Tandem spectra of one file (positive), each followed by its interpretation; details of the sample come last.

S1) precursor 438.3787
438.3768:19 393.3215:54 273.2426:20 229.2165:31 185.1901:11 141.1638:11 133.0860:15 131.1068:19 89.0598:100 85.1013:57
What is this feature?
Ion C23H52NO6+, likely [M+NH4]+ of C23H48O6; structure open. It comes off at 639 s.
Peak formulas, by exact mass: 438.3768 = C23H52NO6+ precursor | 393.3215 = C21H45O6+ (loss of C2H7N) | 229.2165 = C14H29O2+ | 185.1901 = C12H25O+ | 141.1638 = C10H21+ | 131.1068 = C7H15O2+ | 85.1013 = C6H13+

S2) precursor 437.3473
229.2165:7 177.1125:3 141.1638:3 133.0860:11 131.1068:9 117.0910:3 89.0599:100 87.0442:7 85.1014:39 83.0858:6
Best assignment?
Composition C23H49O7+; not identified further. It comes off at 638 s.
Peak formulas, by exact mass: 229.2165 = C14H29O2+ | 133.0860 = C6H13O3+ | 131.1068 = C7H15O2+ | 89.0599 = C4H9O2+ | 87.0442 = C4H7O2+ | 85.1014 = C6H13+ | 83.0858 = C6H11+

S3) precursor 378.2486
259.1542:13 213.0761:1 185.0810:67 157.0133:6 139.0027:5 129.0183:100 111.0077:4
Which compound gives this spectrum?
Putatively Tributyl citrate (C18H32O7, [M+NH4]+): C(CC)COC(=O)CC(O)(CC(=O)OCCCC)C(=O)OCCCC. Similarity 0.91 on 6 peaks. It comes off at 637 s.
Peak formulas, by exact mass: 259.1542 = C13H23O5+ (loss of C5H13NO2) | 185.0810 = C9H13O4+ (loss of C9H23NO3) | 157.0133 = C6H5O5+ | 129.0183 = C5H5O4+ | 111.0077 = C5H3O3+

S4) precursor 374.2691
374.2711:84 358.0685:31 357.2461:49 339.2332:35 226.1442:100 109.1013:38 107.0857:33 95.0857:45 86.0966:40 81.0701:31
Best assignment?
Composition C23H36NO3+; not identified further. It comes off at 635 s.
Peak formulas, by exact mass: 374.2711 = C23H36NO3+ precursor | 339.2332 = C23H31O2+ (loss of H2O + NH3) | 226.1442 = C12H20NO3+ (loss of C11H16) | 109.1013 = C8H13+ | 107.0857 = C8H11+ | 95.0857 = C7H11+ | 86.0966 = C5H12N+ | 81.0701 = C6H9+

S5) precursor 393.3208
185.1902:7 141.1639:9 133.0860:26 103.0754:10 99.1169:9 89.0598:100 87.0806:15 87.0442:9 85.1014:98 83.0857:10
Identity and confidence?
Ion C21H45O6+, likely [M+H]+ of C21H44O6; structure open. Likely class: Organooxygen compounds. It comes off at 640 s.
Peak formulas, by exact mass: 185.1902 = C12H25O+ | 141.1639 = C10H21+ | 103.0754 = C5H11O2+ | 99.1169 = C7H15+ | 87.0806 = C5H11O+ | 87.0442 = C4H7O2+ | 85.1014 = C6H13+ | 83.0857 = C6H11+

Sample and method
Source given for the study: environmental samples
Acquired on: Q Exactive
Study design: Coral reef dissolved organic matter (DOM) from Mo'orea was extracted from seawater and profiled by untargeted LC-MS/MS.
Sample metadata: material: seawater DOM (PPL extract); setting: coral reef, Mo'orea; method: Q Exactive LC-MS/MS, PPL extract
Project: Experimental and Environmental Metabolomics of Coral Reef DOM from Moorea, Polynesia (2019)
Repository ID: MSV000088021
